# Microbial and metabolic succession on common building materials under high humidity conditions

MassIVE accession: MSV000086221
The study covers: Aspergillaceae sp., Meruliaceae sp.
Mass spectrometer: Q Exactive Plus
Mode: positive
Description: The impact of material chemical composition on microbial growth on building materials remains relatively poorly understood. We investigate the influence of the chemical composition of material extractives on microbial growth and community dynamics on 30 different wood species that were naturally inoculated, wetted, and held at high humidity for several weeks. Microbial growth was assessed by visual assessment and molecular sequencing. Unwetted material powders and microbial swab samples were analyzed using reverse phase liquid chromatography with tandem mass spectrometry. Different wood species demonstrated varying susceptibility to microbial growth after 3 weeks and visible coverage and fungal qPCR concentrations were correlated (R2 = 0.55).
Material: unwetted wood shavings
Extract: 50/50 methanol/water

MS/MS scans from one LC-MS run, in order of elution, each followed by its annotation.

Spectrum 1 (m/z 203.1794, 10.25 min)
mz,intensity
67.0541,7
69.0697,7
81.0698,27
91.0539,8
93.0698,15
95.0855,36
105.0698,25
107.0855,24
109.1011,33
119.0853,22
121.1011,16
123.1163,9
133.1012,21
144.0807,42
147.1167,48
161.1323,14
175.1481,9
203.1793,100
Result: Composition C15H23+; not identified further.
Fragment ions: 203.1793 = precursor; 175.1481 = C13H19+ (loss of C2H4); 161.1323 = C12H17+ (loss of C3H6); 147.1167 = C11H15+ (loss of C4H8); 133.1012 = C10H13+ (loss of C5H10); 123.1163 = C9H15+ (loss of C6H8); 121.1011 = C9H13+ (loss of C6H10); 119.0853 = C9H11+ (loss of C6H12); 109.1011 = C8H13+ (loss of C7H10); 107.0855 = C8H11+ (loss of C7H12); 105.0698 = C8H9+ (loss of C7H14); 95.0855 = C7H11+; 93.0698 = C7H9+; 91.0539 = C7H7+; 81.0698 = C6H9+; 69.0697 = C5H9+; 67.0541 = C5H7+

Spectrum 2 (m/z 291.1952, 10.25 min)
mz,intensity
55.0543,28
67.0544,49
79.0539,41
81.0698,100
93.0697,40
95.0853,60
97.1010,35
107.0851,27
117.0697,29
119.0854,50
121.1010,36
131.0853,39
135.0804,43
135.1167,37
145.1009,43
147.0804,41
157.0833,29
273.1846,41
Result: Composition C18H27O3+; not identified further.
Fragment ions: 273.1846 = C18H25O2+ (loss of H2O); 147.0804 = C10H11O+; 145.1009 = C11H13+; 135.1167 = C10H15+; 135.0804 = C9H11O+; 131.0853 = C10H11+; 121.1010 = C9H13+; 119.0854 = C9H11+; 117.0697 = C9H9+; 107.0851 = C8H11+; 97.1010 = C7H13+; 95.0853 = C7H11+; 93.0697 = C7H9+; 81.0698 = C6H9+; 79.0539 = C6H7+; 67.0544 = C5H7+; 55.0543 = C4H7+

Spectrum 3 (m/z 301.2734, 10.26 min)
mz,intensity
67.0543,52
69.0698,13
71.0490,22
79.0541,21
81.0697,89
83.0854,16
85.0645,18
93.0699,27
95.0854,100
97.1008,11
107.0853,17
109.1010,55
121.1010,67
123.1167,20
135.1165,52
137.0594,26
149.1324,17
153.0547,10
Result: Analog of FA 18:2;O; mass difference +4.0313, +H4. Likely C18H36O3, observed as [M+H]+. Reads as four more hydrogens. The link is tentative.
Fragment ions: 149.1324 = C11H17+; 135.1165 = C10H15+; 123.1167 = C9H15+; 121.1010 = C9H13+; 109.1010 = C8H13+; 107.0853 = C8H11+; 97.1008 = C7H13+; 95.0854 = C7H11+; 93.0699 = C7H9+; 85.0645 = C5H9O+; 83.0854 = C6H11+; 81.0697 = C6H9+; 79.0541 = C6H7+; 71.0490 = C4H7O+; 69.0698 = C5H9+; 67.0543 = C5H7+

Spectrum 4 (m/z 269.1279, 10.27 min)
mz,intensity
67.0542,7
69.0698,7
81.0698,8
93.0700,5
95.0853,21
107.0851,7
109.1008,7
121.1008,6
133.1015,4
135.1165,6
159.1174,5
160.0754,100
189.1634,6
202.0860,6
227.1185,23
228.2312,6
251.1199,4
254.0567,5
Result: Likely formula C16H16N2O2 ([M+H]+, ion C16H17N2O2+). Likely class: Indoles and derivatives.
Fragment ions: 227.1185 = C14H15N2O+ (loss of C2H2O); 202.0860 = C12H12NO2+ (loss of C4H5N); 160.0754 = C10H10NO+; 159.1174 = C12H15+; 133.1015 = C10H13+; 121.1008 = C9H13+; 109.1008 = C8H13+; 107.0851 = C8H11+; 95.0853 = C7H11+; 93.0700 = C7H9+; 81.0698 = C6H9+; 69.0698 = C5H9+; 67.0542 = C5H7+

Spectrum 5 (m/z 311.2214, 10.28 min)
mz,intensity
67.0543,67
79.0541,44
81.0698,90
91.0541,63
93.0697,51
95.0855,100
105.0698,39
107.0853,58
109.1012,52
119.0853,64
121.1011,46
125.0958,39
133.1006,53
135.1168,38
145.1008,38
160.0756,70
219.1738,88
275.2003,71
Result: Composition C18H31O4+; not identified further.
Fragment ions: 275.2003 = C18H27O2+ (loss of 2 H2O); 219.1738 = C15H23O+ (loss of C3H8O3); 145.1008 = C11H13+; 135.1168 = C10H15+; 133.1006 = C10H13+; 125.0958 = C8H13O+; 121.1011 = C9H13+; 119.0853 = C9H11+; 109.1012 = C8H13+; 107.0853 = C8H11+; 105.0698 = C8H9+; 95.0855 = C7H11+; 93.0697 = C7H9+; 91.0541 = C7H7+; 81.0698 = C6H9+; 79.0541 = C6H7+; 67.0543 = C5H7+

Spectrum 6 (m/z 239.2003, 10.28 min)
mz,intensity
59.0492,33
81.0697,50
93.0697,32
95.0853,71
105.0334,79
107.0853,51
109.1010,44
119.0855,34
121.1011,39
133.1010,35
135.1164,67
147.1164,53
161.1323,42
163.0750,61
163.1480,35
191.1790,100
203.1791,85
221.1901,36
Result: Likely formula C15H26O2 ([M+H]+, ion C15H27O2+).
Fragment ions: 221.1901 = C15H25O+ (loss of H2O); 203.1791 = C15H23+ (loss of 2 H2O); 191.1790 = C14H23+ (loss of CH4O2); 163.1480 = C12H19+ (loss of C3H8O2); 161.1323 = C12H17+ (loss of C3H10O2); 135.1164 = C10H15+; 121.1011 = C9H13+; 119.0855 = C9H11+; 109.1010 = C8H13+; 107.0853 = C8H11+; 95.0853 = C7H11+; 93.0697 = C7H9+; 81.0697 = C6H9+; 59.0492 = C3H7O+

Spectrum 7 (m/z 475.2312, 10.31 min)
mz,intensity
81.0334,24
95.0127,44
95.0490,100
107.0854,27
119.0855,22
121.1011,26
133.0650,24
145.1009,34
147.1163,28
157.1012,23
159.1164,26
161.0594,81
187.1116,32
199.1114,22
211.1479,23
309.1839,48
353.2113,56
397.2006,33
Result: Likely formula C26H34O8 ([M+H]+, ion C26H35O8+).
Fragment ions: 397.2006 = C24H29O5+ (loss of C2H6O3); 353.2113 = C23H29O3+; 309.1839 = C21H25O2+; 211.1479 = C16H19+; 199.1114 = C14H15O+; 187.1116 = C13H15O+; 161.0594 = C10H9O2+; 159.1164 = C12H15+; 157.1012 = C12H13+; 147.1163 = C11H15+; 145.1009 = C11H13+; 133.0650 = C9H9O+; 121.1011 = C9H13+; 119.0855 = C9H11+; 107.0854 = C8H11+; 95.0490 = C6H7O+; 95.0127 = C5H3O2+; 81.0334 = C5H5O+

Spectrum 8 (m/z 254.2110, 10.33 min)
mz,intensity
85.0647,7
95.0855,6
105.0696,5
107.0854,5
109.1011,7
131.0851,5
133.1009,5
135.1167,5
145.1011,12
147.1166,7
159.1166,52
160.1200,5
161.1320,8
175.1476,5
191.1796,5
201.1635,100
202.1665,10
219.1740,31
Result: Likely formula C15H24O2 ([M+NH4]+, ion C15H28NO2+).
Fragment ions: 219.1740 = C15H23O+ (loss of H2O + NH3); 201.1635 = C15H21+ (loss of 2 H2O + NH3); 191.1796 = C14H23+ (loss of CH5NO2); 175.1476 = C13H19+ (loss of C2H9NO2); 161.1320 = C12H17+ (loss of C3H11NO2); 159.1166 = C12H15+ (loss of C3H13NO2); 135.1167 = C10H15+; 133.1009 = C10H13+; 131.0851 = C10H11+; 109.1011 = C8H13+; 107.0854 = C8H11+; 105.0696 = C8H9+; 95.0855 = C7H11+; 85.0647 = C5H9O+

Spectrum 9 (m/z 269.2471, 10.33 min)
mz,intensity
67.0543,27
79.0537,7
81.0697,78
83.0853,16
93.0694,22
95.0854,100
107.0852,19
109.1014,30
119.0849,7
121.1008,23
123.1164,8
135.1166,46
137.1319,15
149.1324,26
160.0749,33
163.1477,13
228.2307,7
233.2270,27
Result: Composition C17H33O2+; not identified further.
Fragment ions: 233.2270 = C17H29+ (loss of 2 H2O); 137.1319 = C10H17+; 135.1166 = C10H15+; 123.1164 = C9H15+; 121.1008 = C9H13+; 119.0849 = C9H11+; 109.1014 = C8H13+; 107.0852 = C8H11+; 95.0854 = C7H11+; 93.0694 = C7H9+; 83.0853 = C6H11+; 81.0697 = C6H9+; 79.0537 = C6H7+; 67.0543 = C5H7+

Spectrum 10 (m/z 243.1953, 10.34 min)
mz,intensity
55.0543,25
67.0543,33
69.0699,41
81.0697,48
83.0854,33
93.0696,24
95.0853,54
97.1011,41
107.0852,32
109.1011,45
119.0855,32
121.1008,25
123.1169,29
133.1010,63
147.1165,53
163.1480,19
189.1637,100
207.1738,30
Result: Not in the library, but it fragments like 12-Hydroxy lauric acid (O=C(O)CCCCCCCCCCCO) offset by +26.0157 = +C2H2. That gives C14H26O3 ([M+H]+). The formula is firmer than the structure.
Fragment ions: 207.1738 = C14H23O+ (loss of 2 H2O); 189.1637 = C14H21+ (loss of 3 H2O); 163.1480 = C12H19+ (loss of C2H8O3); 147.1165 = C11H15+ (loss of C3H12O3); 133.1010 = C10H13+; 123.1169 = C9H15+; 121.1008 = C9H13+; 119.0855 = C9H11+; 109.1011 = C8H13+; 107.0852 = C8H11+; 97.1011 = C7H13+; 95.0853 = C7H11+; 93.0696 = C7H9+; 83.0854 = C6H11+; 81.0697 = C6H9+; 69.0699 = C5H9+; 67.0543 = C5H7+; 55.0543 = C4H7+

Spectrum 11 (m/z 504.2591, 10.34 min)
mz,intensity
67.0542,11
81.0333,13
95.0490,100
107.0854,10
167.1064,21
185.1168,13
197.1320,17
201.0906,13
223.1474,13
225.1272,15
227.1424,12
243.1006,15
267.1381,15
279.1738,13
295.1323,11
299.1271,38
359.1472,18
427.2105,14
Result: Likely formula C27H34O8 ([M+NH4]+, ion C27H38NO8+).
Fragment ions: 427.2105 = C25H31O6+ (loss of C2H7NO2); 359.1472 = C20H23O6+; 299.1271 = C18H19O4+; 295.1323 = C19H19O3+; 279.1738 = C20H23O+; 267.1381 = C18H19O2+; 243.1006 = C15H15O3+; 227.1424 = C16H19O+; 225.1272 = C16H17O+; 223.1474 = C17H19+; 201.0906 = C13H13O2+; 197.1320 = C15H17+; 185.1168 = C10H17O3+; 167.1064 = C10H15O2+; 107.0854 = C8H11+; 95.0490 = C6H7O+; 81.0333 = C5H5O+; 67.0542 = C5H7+

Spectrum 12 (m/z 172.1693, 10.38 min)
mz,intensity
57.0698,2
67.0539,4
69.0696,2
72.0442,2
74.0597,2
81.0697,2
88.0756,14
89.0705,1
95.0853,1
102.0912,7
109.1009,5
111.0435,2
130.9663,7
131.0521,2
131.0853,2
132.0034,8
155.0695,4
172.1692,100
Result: Likely formula C10H21NO ([M+H]+, ion C10H22NO+).
Fragment ions: 172.1692 = precursor; 109.1009 = C8H13+ (loss of C2H9NO); 102.0912 = C5H12NO+ (loss of C5H10); 95.0853 = C7H11+ (loss of C3H11NO); 88.0756 = C4H10NO+ (loss of C6H12); 81.0697 = C6H9+ (loss of C4H13NO); 74.0597 = C3H8NO+ (loss of C7H14); 72.0442 = C3H6NO+; 69.0696 = C5H9+; 67.0539 = C5H7+; 57.0698 = C4H9+
Candidates for C10H21NO [M+H]+, with the chance of each: 0.23 Decanamide, CCCCCCCCCC(N)=O; 0.77 not listed

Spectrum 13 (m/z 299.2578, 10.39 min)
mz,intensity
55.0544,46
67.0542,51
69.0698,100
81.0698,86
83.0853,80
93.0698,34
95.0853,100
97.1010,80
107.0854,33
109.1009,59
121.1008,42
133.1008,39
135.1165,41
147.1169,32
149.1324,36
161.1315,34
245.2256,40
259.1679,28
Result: Composition C18H35O3+; not identified further.
Fragment ions: 245.2256 = C18H29+ (loss of 3 H2O); 161.1315 = C12H17+; 149.1324 = C11H17+; 147.1169 = C11H15+; 135.1165 = C10H15+; 133.1008 = C10H13+; 121.1008 = C9H13+; 109.1009 = C8H13+; 107.0854 = C8H11+; 97.1010 = C7H13+; 95.0853 = C7H11+; 93.0698 = C7H9+; 83.0853 = C6H11+; 81.0698 = C6H9+; 69.0698 = C5H9+; 67.0542 = C5H7+; 55.0544 = C4H7+

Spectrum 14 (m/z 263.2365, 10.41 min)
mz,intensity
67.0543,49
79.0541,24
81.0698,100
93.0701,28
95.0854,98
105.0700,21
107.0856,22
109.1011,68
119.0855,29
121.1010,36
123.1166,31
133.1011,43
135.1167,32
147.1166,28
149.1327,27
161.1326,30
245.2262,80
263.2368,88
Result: Composition C18H31O+; not identified further.
Fragment ions: 263.2368 = precursor; 245.2262 = C18H29+ (loss of H2O); 161.1326 = C12H17+; 149.1327 = C11H17+; 147.1166 = C11H15+; 135.1167 = C10H15+; 133.1011 = C10H13+; 123.1166 = C9H15+; 121.1010 = C9H13+; 119.0855 = C9H11+; 109.1011 = C8H13+; 107.0856 = C8H11+; 105.0700 = C8H9+; 95.0854 = C7H11+; 93.0701 = C7H9+; 81.0698 = C6H9+; 79.0541 = C6H7+; 67.0543 = C5H7+

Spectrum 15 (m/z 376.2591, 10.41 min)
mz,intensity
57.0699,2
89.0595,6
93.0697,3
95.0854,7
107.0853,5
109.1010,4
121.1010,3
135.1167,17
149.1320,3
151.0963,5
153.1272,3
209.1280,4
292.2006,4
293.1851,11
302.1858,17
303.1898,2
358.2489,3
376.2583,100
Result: Composition C21H34N3O3+; not identified further.
Fragment ions: 376.2583 = precursor; 358.2489 = C21H32N3O2+ (loss of H2O); 302.1858 = C17H24N3O2+ (loss of C4H10O); 293.1851 = C16H25N2O3+ (loss of C5H9N); 292.2006 = C16H26N3O2+ (loss of C5H8O); 209.1280 = C11H17N2O2+; 153.1272 = C10H17O+; 149.1320 = C11H17+; 135.1167 = C10H15+; 121.1010 = C9H13+; 109.1010 = C8H13+; 107.0853 = C8H11+; 95.0854 = C7H11+; 93.0697 = C7H9+; 57.0699 = C4H9+

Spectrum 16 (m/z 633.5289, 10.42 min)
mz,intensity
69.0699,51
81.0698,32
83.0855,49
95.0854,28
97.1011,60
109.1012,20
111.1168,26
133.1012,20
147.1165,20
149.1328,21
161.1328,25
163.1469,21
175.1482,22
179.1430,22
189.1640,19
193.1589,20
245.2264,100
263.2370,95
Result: Composition C36H73O8+; not identified further.
Fragment ions: 263.2370 = C18H31O+; 245.2264 = C18H29+; 193.1589 = C13H21O+; 189.1640 = C14H21+; 179.1430 = C12H19O+; 175.1482 = C13H19+; 161.1328 = C12H17+; 149.1328 = C11H17+; 147.1165 = C11H15+; 133.1012 = C10H13+; 111.1168 = C8H15+; 109.1012 = C8H13+; 97.1011 = C7H13+; 95.0854 = C7H11+; 83.0855 = C6H11+; 81.0698 = C6H9+; 69.0699 = C5H9+
Candidates for C18H36O4 [2M+H]+, with the chance of each: 0.09 9,10-Dihydroxystearic acid, CCCCCCCCC(O)C(O)CCCCCCCC(=O)O; 0.06 9,18-dihydroxyoctadecanoic acid, O=C(O)CCCCCCCC(O)CCCCCCCCCO; 0.04 10,18-dihydroxyoctadecanoic acid, O=C(O)CCCCCCCCC(O)CCCCCCCCO; 0.81 not listed

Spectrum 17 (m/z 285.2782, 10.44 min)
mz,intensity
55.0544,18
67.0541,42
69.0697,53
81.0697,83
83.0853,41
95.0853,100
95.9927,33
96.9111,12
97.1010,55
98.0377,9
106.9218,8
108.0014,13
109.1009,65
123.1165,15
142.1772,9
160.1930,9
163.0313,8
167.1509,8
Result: Composition C18H37O2+; not identified further. Likely class: Fatty Acyls.
Fragment ions: 123.1165 = C9H15+; 109.1009 = C8H13+; 97.1010 = C7H13+; 95.0853 = C7H11+; 83.0853 = C6H11+; 81.0697 = C6H9+; 69.0697 = C5H9+; 67.0541 = C5H7+; 55.0544 = C4H7+

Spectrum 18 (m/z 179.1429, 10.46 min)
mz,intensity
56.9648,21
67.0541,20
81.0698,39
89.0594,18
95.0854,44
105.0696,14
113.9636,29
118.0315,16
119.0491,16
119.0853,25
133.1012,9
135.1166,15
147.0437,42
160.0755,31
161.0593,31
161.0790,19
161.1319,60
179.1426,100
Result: Composition C12H19O+; not identified further.
Fragment ions: 179.1426 = precursor; 161.1319 = C12H17+ (loss of H2O); 135.1166 = C10H15+ (loss of C2H4O); 133.1012 = C10H13+ (loss of C2H6O); 119.0853 = C9H11+ (loss of C3H8O); 105.0696 = C8H9+ (loss of C4H10O); 95.0854 = C7H11+ (loss of C5H8O); 81.0698 = C6H9+ (loss of C6H10O); 67.0541 = C5H7+

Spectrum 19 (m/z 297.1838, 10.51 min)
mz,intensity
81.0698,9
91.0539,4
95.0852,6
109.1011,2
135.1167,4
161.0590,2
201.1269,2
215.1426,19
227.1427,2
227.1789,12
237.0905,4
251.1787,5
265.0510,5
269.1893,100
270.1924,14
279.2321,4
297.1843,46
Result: Composition C20H25O2+; not identified further.
Fragment ions: 297.1843 = precursor; 269.1893 = C19H25O+ (loss of CO); 251.1787 = C19H23+ (loss of CH2O2); 227.1789 = C17H23+ (loss of C3H2O2); 215.1426 = C15H19O+ (loss of C5H6O); 135.1167 = C10H15+; 95.0852 = C7H11+; 81.0698 = C6H9+

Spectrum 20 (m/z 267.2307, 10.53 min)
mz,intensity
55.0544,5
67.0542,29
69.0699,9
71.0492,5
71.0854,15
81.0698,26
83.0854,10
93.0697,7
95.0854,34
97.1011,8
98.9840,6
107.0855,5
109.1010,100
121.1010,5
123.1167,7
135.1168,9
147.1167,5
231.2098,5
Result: Composition C17H31O2+; not identified further.
Fragment ions: 231.2098 = C17H27+ (loss of 2 H2O); 135.1168 = C10H15+; 123.1167 = C9H15+; 121.1010 = C9H13+; 109.1010 = C8H13+; 107.0855 = C8H11+; 97.1011 = C7H13+; 95.0854 = C7H11+; 93.0697 = C7H9+; 83.0854 = C6H11+; 81.0698 = C6H9+; 71.0854 = C5H11+; 71.0492 = C4H7O+; 69.0699 = C5H9+; 67.0542 = C5H7+; 55.0544 = C4H7+

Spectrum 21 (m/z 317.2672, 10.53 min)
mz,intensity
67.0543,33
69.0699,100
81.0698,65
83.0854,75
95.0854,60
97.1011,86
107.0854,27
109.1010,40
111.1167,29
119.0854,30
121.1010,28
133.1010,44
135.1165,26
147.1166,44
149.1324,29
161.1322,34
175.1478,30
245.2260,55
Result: Likely formula C18H36O4 ([M+H]+, ion C18H37O4+). Likely class: Fatty Acyls.
Fragment ions: 245.2260 = C18H29+ (loss of H8O4); 161.1322 = C12H17+; 149.1324 = C11H17+; 147.1166 = C11H15+; 135.1165 = C10H15+; 133.1010 = C10H13+; 121.1010 = C9H13+; 119.0854 = C9H11+; 111.1167 = C8H15+; 109.1010 = C8H13+; 107.0854 = C8H11+; 97.1011 = C7H13+; 95.0854 = C7H11+; 83.0854 = C6H11+; 81.0698 = C6H9+; 69.0699 = C5H9+; 67.0543 = C5H7+

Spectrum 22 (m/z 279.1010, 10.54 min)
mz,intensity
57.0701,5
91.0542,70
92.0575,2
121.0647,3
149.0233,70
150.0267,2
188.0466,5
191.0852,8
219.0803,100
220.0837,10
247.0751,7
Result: Composition C18H15O3+; not identified further.
Fragment ions: 247.0751 = C17H11O2+ (loss of CH4O); 219.0803 = C16H11O+ (loss of C2H4O2); 191.0852 = C15H11+ (loss of C3H4O3); 149.0233 = C8H5O3+; 91.0542 = C7H7+

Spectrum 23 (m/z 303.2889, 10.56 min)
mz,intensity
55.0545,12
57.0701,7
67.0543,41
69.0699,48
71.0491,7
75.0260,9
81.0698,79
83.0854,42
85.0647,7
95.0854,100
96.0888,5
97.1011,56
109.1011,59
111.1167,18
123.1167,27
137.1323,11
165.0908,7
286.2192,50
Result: Likely formula C18H38O3 ([M+H]+, ion C18H39O3+). Likely class: Fatty Acyls.
Fragment ions: 137.1323 = C10H17+; 123.1167 = C9H15+; 111.1167 = C8H15+; 109.1011 = C8H13+; 97.1011 = C7H13+; 95.0854 = C7H11+; 85.0647 = C5H9O+; 83.0854 = C6H11+; 81.0698 = C6H9+; 71.0491 = C4H7O+; 69.0699 = C5H9+; 67.0543 = C5H7+; 57.0701 = C4H9+; 55.0545 = C4H7+
Candidates for C18H38O3 [M+H]+, with the chance of each: 0.08 octadecane-1,4,18-triol, OCCCCCCCCCCCCCCC(O)CCCO; 0.03 octadecane-1,9,18-triol, OCCCCCCCCCC(O)CCCCCCCCO; 0.89 not listed

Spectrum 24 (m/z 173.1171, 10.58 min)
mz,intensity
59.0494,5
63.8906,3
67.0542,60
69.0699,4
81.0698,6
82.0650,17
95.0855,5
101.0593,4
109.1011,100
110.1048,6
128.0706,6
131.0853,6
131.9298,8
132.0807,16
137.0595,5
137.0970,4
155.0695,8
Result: Likely formula C9H16O3 ([M+H]+, ion C9H17O3+).
Fragment ions: 109.1011 = C8H13+ (loss of CH2O2 + H2O); 95.0855 = C7H11+ (loss of C2H6O3); 81.0698 = C6H9+ (loss of C3H8O3); 67.0542 = C5H7+; 59.0494 = C3H7O+
Candidates for C9H16O3 [M+H]+, with the chance of each: 0.05 FA 9:1+1O, O=CCCCCCCCC(=O)O; 0.05 8-oxo-nonanoic acid, CC(=O)CCCCCCC(=O)O; 0.90 not listed

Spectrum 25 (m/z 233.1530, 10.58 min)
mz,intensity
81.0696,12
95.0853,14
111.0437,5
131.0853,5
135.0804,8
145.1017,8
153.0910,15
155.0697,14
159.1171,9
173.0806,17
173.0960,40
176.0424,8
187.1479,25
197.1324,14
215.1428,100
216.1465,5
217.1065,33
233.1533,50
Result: Composition C15H21O2+; not identified further.
Fragment ions: 233.1533 = precursor; 215.1428 = C15H19O+ (loss of H2O); 197.1324 = C15H17+ (loss of 2 H2O); 187.1479 = C14H19+ (loss of CH2O2); 173.0960 = C12H13O+ (loss of C3H8O); 159.1171 = C12H15+ (loss of C3H6O2); 153.0910 = C9H13O2+ (loss of C6H8); 145.1017 = C11H13+ (loss of C4H8O2); 135.0804 = C9H11O+ (loss of C6H10O); 131.0853 = C10H11+; 111.0437 = C6H7O2+; 95.0853 = C7H11+; 81.0696 = C6H9+

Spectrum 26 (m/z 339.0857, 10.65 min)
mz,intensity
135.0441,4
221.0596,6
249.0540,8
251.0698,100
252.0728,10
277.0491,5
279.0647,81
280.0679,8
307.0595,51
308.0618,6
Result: Likely formula C19H14O6 ([M+H]+, ion C19H15O6+).
Fragment ions: 307.0595 = C18H11O5+ (loss of CH4O); 279.0647 = C17H11O4+ (loss of C2H4O2); 277.0491 = C17H9O4+ (loss of C2H6O2); 251.0698 = C16H11O3+ (loss of C3H4O3); 249.0540 = C16H9O3+ (loss of C3H6O3); 221.0596 = C15H9O2+
Candidates for C19H14O6 [M+H]+, with the chance of each: 0.15 COC1(Cc2ccc3c(c2)OCO3)Oc2c(ccc3occc23)C1=O; 0.03 COC(=O)C(=C1OC(=O)C(c2ccc(O)cc2)=C1O)c1ccccc1; 0.82 not listed

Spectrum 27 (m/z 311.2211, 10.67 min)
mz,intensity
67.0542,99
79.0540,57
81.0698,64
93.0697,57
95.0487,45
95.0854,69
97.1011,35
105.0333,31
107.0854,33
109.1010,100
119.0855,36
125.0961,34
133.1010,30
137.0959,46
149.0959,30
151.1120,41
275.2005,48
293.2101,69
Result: Composition C18H31O4+; not identified further.
Fragment ions: 293.2101 = C18H29O3+ (loss of H2O); 275.2005 = C18H27O2+ (loss of 2 H2O); 151.1120 = C10H15O+; 149.0959 = C10H13O+; 137.0959 = C9H13O+; 133.1010 = C10H13+; 125.0961 = C8H13O+; 119.0855 = C9H11+; 109.1010 = C8H13+; 107.0854 = C8H11+; 105.0333 = C7H5O+; 97.1011 = C7H13+; 95.0854 = C7H11+; 95.0487 = C6H7O+; 93.0697 = C7H9+; 81.0698 = C6H9+; 79.0540 = C6H7+; 67.0542 = C5H7+

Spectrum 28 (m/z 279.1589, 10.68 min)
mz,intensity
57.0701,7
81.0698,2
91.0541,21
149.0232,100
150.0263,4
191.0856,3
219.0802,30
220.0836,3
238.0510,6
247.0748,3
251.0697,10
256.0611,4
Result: Likely formula C16H22O4 ([M+H]+, ion C16H23O4+).
Fragment ions: 149.0232 = C8H5O3+; 91.0541 = C7H7+; 57.0701 = C4H9+
Candidates for C16H22O4 [M+H]+, with the chance of each: 0.12 Dibutyl phthalate, CCCCOC(=O)c1ccccc1C(=O)OCCCC; 0.04 Diisobutyl phthalate, CC(C)COC(=O)c1ccccc1C(=O)OCC(C)C; 0.84 not listed

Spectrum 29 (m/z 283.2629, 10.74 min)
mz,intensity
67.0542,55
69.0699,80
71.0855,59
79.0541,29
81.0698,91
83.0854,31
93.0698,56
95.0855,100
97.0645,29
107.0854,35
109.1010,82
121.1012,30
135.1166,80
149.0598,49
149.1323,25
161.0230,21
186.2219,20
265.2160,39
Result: Likely formula C18H34O2 ([M+H]+, ion C18H35O2+). Likely class: Fatty Acyls.
Fragment ions: 149.1323 = C11H17+; 135.1166 = C10H15+; 121.1012 = C9H13+; 109.1010 = C8H13+; 107.0854 = C8H11+; 97.0645 = C6H9O+; 95.0855 = C7H11+; 93.0698 = C7H9+; 83.0854 = C6H11+; 81.0698 = C6H9+; 79.0541 = C6H7+; 71.0855 = C5H11+; 69.0699 = C5H9+; 67.0542 = C5H7+
Candidates for C18H34O2 [M+H]+, with the chance of each: 0.15 octyl dec-9-enoate, C=CCCCCCCCC(=O)OCCCCCCCC; 0.07 hexadec-15-enyl acetate, C=CCCCCCCCCCCCCCCOC(C)=O; 0.06 prop-2-enyl pentadecanoate, C=CCOC(=O)CCCCCCCCCCCCCC; 0.72 not listed
